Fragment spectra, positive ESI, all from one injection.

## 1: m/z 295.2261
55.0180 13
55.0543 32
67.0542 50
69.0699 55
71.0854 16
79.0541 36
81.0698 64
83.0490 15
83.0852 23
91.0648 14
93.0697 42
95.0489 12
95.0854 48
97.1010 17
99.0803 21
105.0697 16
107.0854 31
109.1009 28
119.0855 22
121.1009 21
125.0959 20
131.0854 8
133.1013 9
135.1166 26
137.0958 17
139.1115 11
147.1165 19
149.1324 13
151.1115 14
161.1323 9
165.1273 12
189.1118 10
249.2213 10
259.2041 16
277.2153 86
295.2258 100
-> Composition C18H31O3+; not identified further. Confidence 1.00. RT = 6.0 min.
Annotated peaks: 55.0180: C3H3O+; 55.0543: C4H7+; 67.0542: C5H7+; 69.0699: C5H9+; 71.0854: C5H11+; 79.0541: C6H7+; 81.0698: C6H9+; 83.0490: C5H7O+; 83.0852: C6H11+; 93.0697: C7H9+; 95.0489: C6H7O+; 95.0854: C7H11+; 97.1010: C7H13+; 99.0803: C6H11O+; 105.0697: C8H9+; 107.0854: C8H11+; 109.1009: C8H13+; 119.0855: C9H11+; 121.1009: C9H13+; 125.0959: C8H13O+; 131.0854: C10H11+; 133.1013: C10H13+; 135.1166: C10H15+; 137.0958: C9H13O+; 139.1115: C9H15O+; 147.1165: C11H15+; 149.1324: C11H17+; 151.1115: C10H15O+; 161.1323: C12H17+; 165.1273: C11H17O+; 249.2213: C17H29O+ loss of CH2O2; 277.2153: C18H29O2+ loss of H2O; 295.2258: precursor

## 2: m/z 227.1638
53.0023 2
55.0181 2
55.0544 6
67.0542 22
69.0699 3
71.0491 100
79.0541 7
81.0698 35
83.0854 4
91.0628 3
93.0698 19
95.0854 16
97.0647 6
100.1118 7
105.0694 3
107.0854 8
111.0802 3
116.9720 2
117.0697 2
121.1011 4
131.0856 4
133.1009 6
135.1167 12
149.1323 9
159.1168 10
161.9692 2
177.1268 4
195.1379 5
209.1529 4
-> Composition C13H23O3+; not identified further. Class: Fatty Acyls. Confidence 1.00. RT = 5.9 min.
Annotated peaks: 55.0544: C4H7+; 67.0542: C5H7+; 71.0491: C4H7O+; 79.0541: C6H7+; 81.0698: C6H9+; 83.0854: C6H11+; 93.0698: C7H9+; 95.0854: C7H11+; 97.0647: C6H9O+; 107.0854: C8H11+; 131.0856: C10H11+ loss of C3H12O3; 133.1009: C10H13+ loss of C3H10O3; 135.1167: C10H15+ loss of C3H8O3; 149.1323: C11H17+ loss of C2H6O3; 159.1168: C12H15+ loss of CH8O3; 177.1268: C12H17O+ loss of CH6O2; 195.1379: C12H19O2+ loss of CH4O

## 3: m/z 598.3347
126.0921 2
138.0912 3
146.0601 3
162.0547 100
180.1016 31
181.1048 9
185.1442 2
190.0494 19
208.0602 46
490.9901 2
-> Unknown. RT = 6.0 min

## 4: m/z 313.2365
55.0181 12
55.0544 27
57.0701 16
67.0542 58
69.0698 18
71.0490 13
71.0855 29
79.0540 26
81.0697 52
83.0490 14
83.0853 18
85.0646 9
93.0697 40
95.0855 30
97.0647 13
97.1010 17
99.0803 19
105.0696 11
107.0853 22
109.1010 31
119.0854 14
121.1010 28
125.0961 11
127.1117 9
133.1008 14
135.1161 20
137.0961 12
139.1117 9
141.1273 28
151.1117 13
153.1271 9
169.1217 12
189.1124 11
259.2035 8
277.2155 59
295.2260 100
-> Level 3: related to FA 18:2;O, with +O (+15.9949 Da). That gives C18H32O4 ([M+H]+). The link is tentative. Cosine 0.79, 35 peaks. RT = 5.9 min.
Annotated peaks: 55.0181: C3H3O+; 55.0544: C4H7+; 57.0701: C4H9+; 67.0542: C5H7+; 69.0698: C5H9+; 71.0490: C4H7O+; 71.0855: C5H11+; 79.0540: C6H7+; 81.0697: C6H9+; 83.0490: C5H7O+; 83.0853: C6H11+; 85.0646: C5H9O+; 93.0697: C7H9+; 95.0855: C7H11+; 97.0647: C6H9O+; 97.1010: C7H13+; 99.0803: C6H11O+; 105.0696: C8H9+; 107.0853: C8H11+; 109.1010: C8H13+; 119.0854: C9H11+; 121.1010: C9H13+; 125.0961: C8H13O+; 127.1117: C8H15O+; 133.1008: C10H13+; 135.1161: C10H15+; 137.0961: C9H13O+; 139.1117: C9H15O+; 151.1117: C10H15O+; 153.1271: C10H17O+; 169.1217: C10H17O2+; 189.1124: C9H17O4+; 277.2155: C18H29O2+ loss of 2 H2O; 295.2260: C18H31O3+ loss of H2O

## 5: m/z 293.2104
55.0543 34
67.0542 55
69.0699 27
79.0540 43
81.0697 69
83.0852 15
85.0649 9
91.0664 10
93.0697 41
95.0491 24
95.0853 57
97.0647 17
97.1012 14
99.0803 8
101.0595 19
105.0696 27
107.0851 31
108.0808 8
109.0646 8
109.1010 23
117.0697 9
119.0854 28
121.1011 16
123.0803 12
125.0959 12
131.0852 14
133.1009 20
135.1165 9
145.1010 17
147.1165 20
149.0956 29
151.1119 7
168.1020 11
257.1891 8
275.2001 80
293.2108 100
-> Composition C18H29O3+; not identified further. Class: Fatty Acyls. Confidence 1.00. RT = 5.9 min.
Annotated peaks: 55.0543: C4H7+; 67.0542: C5H7+; 69.0699: C5H9+; 79.0540: C6H7+; 81.0697: C6H9+; 83.0852: C6H11+; 85.0649: C5H9O+; 93.0697: C7H9+; 95.0491: C6H7O+; 95.0853: C7H11+; 97.0647: C6H9O+; 97.1012: C7H13+; 99.0803: C6H11O+; 101.0595: C5H9O2+; 105.0696: C8H9+; 107.0851: C8H11+; 109.0646: C7H9O+; 109.1010: C8H13+; 117.0697: C9H9+; 119.0854: C9H11+; 121.1011: C9H13+; 123.0803: C8H11O+; 125.0959: C8H13O+; 131.0852: C10H11+; 133.1009: C10H13+; 135.1165: C10H15+; 145.1010: C11H13+; 147.1165: C11H15+; 149.0956: C10H13O+; 151.1119: C10H15O+; 257.1891: C18H25O+ loss of 2 H2O; 275.2001: C18H27O2+ loss of H2O; 293.2108: precursor

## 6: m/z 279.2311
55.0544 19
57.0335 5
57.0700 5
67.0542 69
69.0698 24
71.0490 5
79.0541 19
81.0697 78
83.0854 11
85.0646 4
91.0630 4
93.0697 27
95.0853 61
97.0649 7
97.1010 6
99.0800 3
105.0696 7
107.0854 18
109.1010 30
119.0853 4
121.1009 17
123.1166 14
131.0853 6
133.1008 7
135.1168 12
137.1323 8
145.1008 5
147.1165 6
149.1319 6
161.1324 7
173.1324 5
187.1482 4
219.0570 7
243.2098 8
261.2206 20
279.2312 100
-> Composition C18H31O2+; not identified further. Class: Fatty Acyls. May be an in-source fragment. Confidence 1.00. RT = 5.9 min.
Annotated peaks: 55.0544: C4H7+; 57.0335: C3H5O+; 57.0700: C4H9+; 67.0542: C5H7+; 69.0698: C5H9+; 71.0490: C4H7O+; 79.0541: C6H7+; 81.0697: C6H9+; 83.0854: C6H11+; 85.0646: C5H9O+; 93.0697: C7H9+; 95.0853: C7H11+; 97.0649: C6H9O+; 97.1010: C7H13+; 99.0800: C6H11O+; 105.0696: C8H9+; 107.0854: C8H11+; 109.1010: C8H13+; 119.0853: C9H11+; 121.1009: C9H13+; 123.1166: C9H15+; 131.0853: C10H11+; 133.1008: C10H13+; 135.1168: C10H15+; 137.1323: C10H17+; 145.1008: C11H13+; 147.1165: C11H15+; 149.1319: C11H17+; 161.1324: C12H17+; 243.2098: C18H27+ loss of 2 H2O; 261.2206: C18H29O+ loss of H2O; 279.2312: precursor

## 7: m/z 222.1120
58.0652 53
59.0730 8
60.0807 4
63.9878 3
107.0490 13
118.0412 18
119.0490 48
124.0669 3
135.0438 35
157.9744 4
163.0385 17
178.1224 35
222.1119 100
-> Composition C12H16NO3+; not identified further. Confidence 1.00. RT = 5.9 min.
Annotated peaks: 58.0652: C3H8N+; 60.0807: C3H10N+; 107.0490: C7H7O+; 118.0412: C8H6O+•; 119.0490: C8H7O+; 135.0438: C8H7O2+ loss of C4H9NO; 163.0385: C9H7O3+ loss of C3H9N; 178.1224: C11H16NO+ loss of CO2; 222.1119: precursor

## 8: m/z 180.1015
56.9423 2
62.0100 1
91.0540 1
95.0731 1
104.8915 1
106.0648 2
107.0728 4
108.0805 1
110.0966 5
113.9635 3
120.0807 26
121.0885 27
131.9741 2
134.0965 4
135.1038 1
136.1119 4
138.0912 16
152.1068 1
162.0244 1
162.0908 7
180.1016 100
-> Composition C10H14NO2+; not identified further. Class: Pyridines and derivatives. Confidence 0.99. RT = 5.9 min.
Annotated peaks: 106.0648: C7H8N+ loss of C3H6O2; 107.0728: C7H9N+•; 110.0966: C7H12N+ loss of C3H2O2; 120.0807: C8H10N+ loss of C2H4O2; 121.0885: C8H11N+•; 134.0965: C9H12N+ loss of CH2O2; 136.1119: C9H14N+ loss of CO2; 138.0912: C8H12NO+ loss of C2H2O; 162.0908: C10H12NO+ loss of H2O; 180.1016: precursor

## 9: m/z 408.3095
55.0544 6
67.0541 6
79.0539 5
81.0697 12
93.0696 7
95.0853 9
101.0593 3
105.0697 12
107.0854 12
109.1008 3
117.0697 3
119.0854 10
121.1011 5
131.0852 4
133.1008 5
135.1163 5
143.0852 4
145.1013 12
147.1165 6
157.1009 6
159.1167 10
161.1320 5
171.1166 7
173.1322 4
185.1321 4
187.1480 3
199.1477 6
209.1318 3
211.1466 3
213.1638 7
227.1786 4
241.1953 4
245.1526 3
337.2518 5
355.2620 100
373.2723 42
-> Composition C24H42NO4+; not identified further. Class: Steroids and steroid derivatives. Confidence 1.00. RT = 5.9 min.
Annotated peaks: 55.0544: C4H7+; 67.0541: C5H7+; 79.0539: C6H7+; 81.0697: C6H9+; 93.0696: C7H9+; 95.0853: C7H11+; 105.0697: C8H9+; 107.0854: C8H11+; 119.0854: C9H11+; 121.1011: C9H13+; 133.1008: C10H13+; 135.1163: C10H15+; 143.0852: C11H11+; 145.1013: C11H13+; 147.1165: C11H15+; 157.1009: C12H13+; 159.1167: C12H15+; 161.1320: C12H17+; 171.1166: C13H15+; 173.1322: C13H17+; 185.1321: C14H17+; 199.1477: C15H19+; 213.1638: C16H21+; 337.2518: C24H33O+ loss of H9NO3; 355.2620: C24H35O2+ loss of 2 H2O + NH3; 373.2723: C24H37O3+ loss of H2O + NH3
Candidates for C24H38O4 [M+NH4]+, with the chance of each: Apocholic acid, CC(CCC(=O)O)C1CCC2=C3CCC4CC(O)CCC4(C)C3CC(O)C21C (0.37); 7alpha-hydroxy-3-oxo-5beta-cholan-24-oate, CC(CCC(=O)O)C1CCC2C3C(O)CC4CC(=O)CCC4(C)C3CCC12C (0.07); not listed (0.56)

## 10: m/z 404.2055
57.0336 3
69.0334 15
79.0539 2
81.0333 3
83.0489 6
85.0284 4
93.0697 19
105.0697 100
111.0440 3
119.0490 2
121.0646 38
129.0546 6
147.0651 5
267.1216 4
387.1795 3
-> Ion C22H30NO6+, likely [M+NH4]+ of C22H26O6; structure open. Confidence 0.97. RT = 6.0 min.
Annotated peaks: 69.0334: C4H5O+; 83.0489: C5H7O+; 85.0284: C4H5O2+; 93.0697: C7H9+; 105.0697: C8H9+; 121.0646: C8H9O+; 129.0546: C6H9O3+; 147.0651: C6H11O4+
Candidates for C22H26O6 [M+NH4]+, with the chance of each: Cc1ccc(C2OC3COC(c4ccc(C)cc4)OC3C(C(O)CO)O2)cc1 (0.47); Cc1ccc(C2OCC(C(O)C(O)C3COC(c4ccc(C)cc4)O3)O2)cc1 (0.09); Cc1ccccc1C1OC2COC(c3ccccc3C)OC2C(C(O)CO)O1 (0.04); Cc1ccc(C2OCC(C3OC(c4ccc(C)cc4)OC3C(O)CO)O2)cc1 (0.03); not listed (0.37)

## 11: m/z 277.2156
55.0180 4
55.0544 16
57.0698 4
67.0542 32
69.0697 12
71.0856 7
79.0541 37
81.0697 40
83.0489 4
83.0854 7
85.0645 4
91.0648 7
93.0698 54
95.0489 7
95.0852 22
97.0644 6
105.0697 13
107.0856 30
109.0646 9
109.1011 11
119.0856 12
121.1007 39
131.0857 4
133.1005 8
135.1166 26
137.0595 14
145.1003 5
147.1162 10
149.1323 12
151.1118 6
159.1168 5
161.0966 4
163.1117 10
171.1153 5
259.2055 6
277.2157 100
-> Composition C18H29O2+; not identified further. Class: Fatty Acyls. Confidence 1.00. RT = 5.9 min.
Annotated peaks: 55.0180: C3H3O+; 55.0544: C4H7+; 57.0698: C4H9+; 67.0542: C5H7+; 69.0697: C5H9+; 71.0856: C5H11+; 79.0541: C6H7+; 81.0697: C6H9+; 83.0489: C5H7O+; 83.0854: C6H11+; 85.0645: C5H9O+; 93.0698: C7H9+; 95.0489: C6H7O+; 95.0852: C7H11+; 97.0644: C6H9O+; 105.0697: C8H9+; 107.0856: C8H11+; 109.0646: C7H9O+; 109.1011: C8H13+; 119.0856: C9H11+; 121.1007: C9H13+; 131.0857: C10H11+; 133.1005: C10H13+; 135.1166: C10H15+; 137.0595: C8H9O2+; 145.1003: C11H13+; 147.1162: C11H15+; 149.1323: C11H17+; 151.1118: C10H15O+; 159.1168: C12H15+; 161.0966: C11H13O+; 163.1117: C11H15O+; 259.2055: C18H27O+ loss of H2O; 277.2157: precursor

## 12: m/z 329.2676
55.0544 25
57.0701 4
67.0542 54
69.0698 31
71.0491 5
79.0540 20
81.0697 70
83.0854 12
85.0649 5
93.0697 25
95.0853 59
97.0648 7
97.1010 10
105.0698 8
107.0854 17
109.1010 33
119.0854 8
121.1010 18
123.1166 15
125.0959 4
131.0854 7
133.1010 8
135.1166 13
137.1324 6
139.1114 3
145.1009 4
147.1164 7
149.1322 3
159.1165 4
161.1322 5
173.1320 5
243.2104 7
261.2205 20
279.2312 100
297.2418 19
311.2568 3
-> Ion C19H37O4+, likely [M+H]+ of C19H36O4; structure open. Confidence 0.87. RT = 5.9 min.
Annotated peaks: 55.0544: C4H7+; 67.0542: C5H7+; 69.0698: C5H9+; 71.0491: C4H7O+; 79.0540: C6H7+; 81.0697: C6H9+; 83.0854: C6H11+; 85.0649: C5H9O+; 93.0697: C7H9+; 95.0853: C7H11+; 97.0648: C6H9O+; 97.1010: C7H13+; 105.0698: C8H9+; 107.0854: C8H11+; 109.1010: C8H13+; 119.0854: C9H11+; 121.1010: C9H13+; 123.1166: C9H15+; 125.0959: C8H13O+; 131.0854: C10H11+; 133.1010: C10H13+; 135.1166: C10H15+; 137.1324: C10H17+; 145.1009: C11H13+; 147.1164: C11H15+; 161.1322: C12H17+; 173.1320: C13H17+; 243.2104: C18H27+ loss of CH10O4; 261.2205: C18H29O+ loss of CH8O3; 279.2312: C18H31O2+ loss of CH6O2; 297.2418: C18H33O3+ loss of CH4O

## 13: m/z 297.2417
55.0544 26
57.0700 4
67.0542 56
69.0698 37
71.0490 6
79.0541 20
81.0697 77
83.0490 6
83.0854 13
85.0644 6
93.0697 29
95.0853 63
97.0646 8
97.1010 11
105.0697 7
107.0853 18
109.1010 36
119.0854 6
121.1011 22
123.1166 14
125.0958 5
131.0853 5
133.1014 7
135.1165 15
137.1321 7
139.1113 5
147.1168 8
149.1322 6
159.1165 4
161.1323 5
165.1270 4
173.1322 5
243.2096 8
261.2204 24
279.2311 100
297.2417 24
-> Composition C18H33O3+; not identified further. Confidence 1.00. RT = 5.9 min.
Annotated peaks: 55.0544: C4H7+; 57.0700: C4H9+; 67.0542: C5H7+; 69.0698: C5H9+; 71.0490: C4H7O+; 79.0541: C6H7+; 81.0697: C6H9+; 83.0490: C5H7O+; 83.0854: C6H11+; 85.0644: C5H9O+; 93.0697: C7H9+; 95.0853: C7H11+; 97.0646: C6H9O+; 97.1010: C7H13+; 105.0697: C8H9+; 107.0853: C8H11+; 109.1010: C8H13+; 119.0854: C9H11+; 121.1011: C9H13+; 123.1166: C9H15+; 125.0958: C8H13O+; 131.0853: C10H11+; 133.1014: C10H13+; 135.1165: C10H15+; 137.1321: C10H17+; 139.1113: C9H15O+; 147.1168: C11H15+; 149.1322: C11H17+; 161.1323: C12H17+; 243.2096: C18H27+ loss of 3 H2O; 261.2204: C18H29O+ loss of 2 H2O; 279.2311: C18H31O2+ loss of H2O; 297.2417: precursor

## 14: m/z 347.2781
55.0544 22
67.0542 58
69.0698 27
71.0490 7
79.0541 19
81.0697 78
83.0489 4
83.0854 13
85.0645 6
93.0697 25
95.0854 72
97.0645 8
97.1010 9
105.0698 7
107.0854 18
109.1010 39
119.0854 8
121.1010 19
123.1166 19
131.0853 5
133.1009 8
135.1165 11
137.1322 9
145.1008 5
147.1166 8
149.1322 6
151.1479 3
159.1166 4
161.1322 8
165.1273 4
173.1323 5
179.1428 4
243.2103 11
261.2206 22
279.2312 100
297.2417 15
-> Ion C19H39O5+, likely [M+H]+ of C19H38O5; structure open. Class: Fatty Acyls. Confidence 0.98. RT = 5.9 min.
Annotated peaks: 55.0544: C4H7+; 67.0542: C5H7+; 69.0698: C5H9+; 71.0490: C4H7O+; 79.0541: C6H7+; 81.0697: C6H9+; 83.0854: C6H11+; 85.0645: C5H9O+; 93.0697: C7H9+; 95.0854: C7H11+; 97.0645: C6H9O+; 97.1010: C7H13+; 105.0698: C8H9+; 107.0854: C8H11+; 109.1010: C8H13+; 119.0854: C9H11+; 121.1010: C9H13+; 123.1166: C9H15+; 131.0853: C10H11+; 133.1009: C10H13+; 135.1165: C10H15+; 137.1322: C10H17+; 145.1008: C11H13+; 147.1166: C11H15+; 149.1322: C11H17+; 161.1322: C12H17+; 165.1273: C11H17O+; 173.1323: C13H17+; 243.2103: C18H27+; 261.2206: C18H29O+ loss of CH10O4; 279.2312: C18H31O2+ loss of CH8O3; 297.2417: C18H33O3+ loss of CH6O2
Candidates for C19H38O5 [M+H]+, with the chance of each: methyl 9,10,18-trihydroxyoctadecanoate, COC(=O)CCCCCCCC(O)C(O)CCCCCCCCO (0.04); 9,18-dihydroxy-10-methoxyoctadecanoic acid, COC(CCCCCCCCO)C(O)CCCCCCCC(=O)O (0.04); 10,18-dihydroxy-9-methoxyoctadecanoic acid, COC(CCCCCCCC(=O)O)C(O)CCCCCCCCO (0.04); not listed (0.88)

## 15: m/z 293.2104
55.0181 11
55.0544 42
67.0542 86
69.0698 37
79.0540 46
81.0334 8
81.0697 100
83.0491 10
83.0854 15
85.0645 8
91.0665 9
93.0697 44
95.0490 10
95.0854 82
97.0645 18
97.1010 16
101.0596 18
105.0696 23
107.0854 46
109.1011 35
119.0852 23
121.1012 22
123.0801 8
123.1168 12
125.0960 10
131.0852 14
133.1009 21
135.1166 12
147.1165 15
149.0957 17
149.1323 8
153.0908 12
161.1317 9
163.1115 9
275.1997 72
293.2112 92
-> Composition C18H29O3+; not identified further. Class: Fatty Acyls. Confidence 1.00. RT = 5.9 min.
Annotated peaks: 55.0181: C3H3O+; 55.0544: C4H7+; 67.0542: C5H7+; 69.0698: C5H9+; 79.0540: C6H7+; 81.0334: C5H5O+; 81.0697: C6H9+; 83.0491: C5H7O+; 83.0854: C6H11+; 85.0645: C5H9O+; 93.0697: C7H9+; 95.0490: C6H7O+; 95.0854: C7H11+; 97.0645: C6H9O+; 97.1010: C7H13+; 101.0596: C5H9O2+; 105.0696: C8H9+; 107.0854: C8H11+; 109.1011: C8H13+; 119.0852: C9H11+; 121.1012: C9H13+; 123.0801: C8H11O+; 123.1168: C9H15+; 125.0960: C8H13O+; 131.0852: C10H11+; 133.1009: C10H13+; 135.1166: C10H15+; 147.1165: C11H15+; 149.0957: C10H13O+; 149.1323: C11H17+; 153.0908: C9H13O2+; 161.1317: C12H17+; 163.1115: C11H15O+; 275.1997: C18H27O2+ loss of H2O; 293.2112: precursor

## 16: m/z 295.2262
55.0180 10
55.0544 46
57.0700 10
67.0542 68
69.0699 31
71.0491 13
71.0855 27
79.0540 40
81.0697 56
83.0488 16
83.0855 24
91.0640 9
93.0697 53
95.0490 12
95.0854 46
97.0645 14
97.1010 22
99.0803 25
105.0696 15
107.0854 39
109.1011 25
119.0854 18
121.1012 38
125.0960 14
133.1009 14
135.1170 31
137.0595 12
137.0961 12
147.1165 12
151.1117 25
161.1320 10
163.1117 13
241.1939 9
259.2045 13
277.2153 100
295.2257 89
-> Composition C18H31O3+; not identified further. Confidence 1.00. RT = 5.9 min.
Annotated peaks: 55.0180: C3H3O+; 55.0544: C4H7+; 57.0700: C4H9+; 67.0542: C5H7+; 69.0699: C5H9+; 71.0491: C4H7O+; 71.0855: C5H11+; 79.0540: C6H7+; 81.0697: C6H9+; 83.0488: C5H7O+; 83.0855: C6H11+; 93.0697: C7H9+; 95.0490: C6H7O+; 95.0854: C7H11+; 97.0645: C6H9O+; 97.1010: C7H13+; 99.0803: C6H11O+; 105.0696: C8H9+; 107.0854: C8H11+; 109.1011: C8H13+; 119.0854: C9H11+; 121.1012: C9H13+; 125.0960: C8H13O+; 133.1009: C10H13+; 135.1170: C10H15+; 137.0595: C8H9O2+; 137.0961: C9H13O+; 147.1165: C11H15+; 151.1117: C10H15O+; 161.1320: C12H17+; 163.1117: C11H15O+; 241.1939: C18H25+ loss of 3 H2O; 259.2045: C18H27O+ loss of 2 H2O; 277.2153: C18H29O2+ loss of H2O; 295.2257: precursor

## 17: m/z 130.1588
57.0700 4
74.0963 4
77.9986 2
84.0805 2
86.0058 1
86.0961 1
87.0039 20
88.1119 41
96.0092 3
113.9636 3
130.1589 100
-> Composition C8H20N+; not identified further. Class: Organonitrogen compounds. Confidence 1.00. RT = 6.0 min.
Annotated peaks: 57.0700: C4H9+ loss of C4H11N; 74.0963: C4H12N+ loss of C4H8; 88.1119: C5H14N+ loss of C3H6; 130.1589: precursor

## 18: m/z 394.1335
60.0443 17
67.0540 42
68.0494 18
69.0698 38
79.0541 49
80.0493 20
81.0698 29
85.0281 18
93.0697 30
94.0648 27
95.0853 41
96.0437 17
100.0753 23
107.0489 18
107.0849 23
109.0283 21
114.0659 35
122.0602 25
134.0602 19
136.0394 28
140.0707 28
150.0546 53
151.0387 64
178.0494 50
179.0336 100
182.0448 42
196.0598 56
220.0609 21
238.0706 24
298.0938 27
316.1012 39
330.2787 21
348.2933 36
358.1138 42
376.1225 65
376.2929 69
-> Ion C15H24NO11+, likely [M+H]+ of C15H23NO11; structure open. Confidence 0.90. RT = 5.9 min.
Annotated peaks: 60.0443: C2H6NO+; 67.0540: C5H7+; 68.0494: C4H6N+; 69.0698: C5H9+; 79.0541: C6H7+; 80.0493: C5H6N+; 81.0698: C6H9+; 85.0281: C4H5O2+; 93.0697: C7H9+; 94.0648: C6H8N+; 95.0853: C7H11+; 96.0437: C5H6NO+; 100.0753: C5H10NO+; 107.0489: C7H7O+; 107.0849: C8H11+; 109.0283: C6H5O2+; 122.0602: C7H8NO+; 134.0602: C8H8NO+; 136.0394: C7H6NO2+; 140.0707: C7H10NO2+; 150.0546: C8H8NO2+; 151.0387: C8H7O3+; 178.0494: C9H8NO3+; 179.0336: C9H7O4+; 182.0448: C8H8NO4+; 196.0598: C9H10NO4+; 316.1012: C13H18NO8+ loss of C2H6O3; 358.1138: C15H20NO9+ loss of 2 H2O; 376.1225: C15H22NO10+ loss of H2O
Candidates for C15H23NO11 [M+H]+, with the chance of each: CC(=O)NC1C(O)CC(O)(C(=O)O)OC1C(OC(C)=O)C(O)COC(C)=O (0.26); CC(=O)NC1C(O)CC(O)(C(=O)O)OC1C(O)C(COC(C)=O)OC(C)=O (0.09); CC(=O)NC(C(O)CC(=O)C(=O)O)C(O)C(OC(C)=O)C(O)COC(C)=O (0.09); CC(=O)OCC(O)C(O)C1OC(O)(C(=O)O)C(C(C)=O)C(OC(C)=O)C1N (0.05); not listed (0.51)

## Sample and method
Organism: Mus musculus
Mass spectrometer: Q Exactive
Preparation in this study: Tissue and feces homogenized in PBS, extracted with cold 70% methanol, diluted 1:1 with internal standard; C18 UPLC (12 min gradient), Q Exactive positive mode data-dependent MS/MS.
Extract: 70% methanol
Material: feces
Study: BAAT knockout mouse metabolome
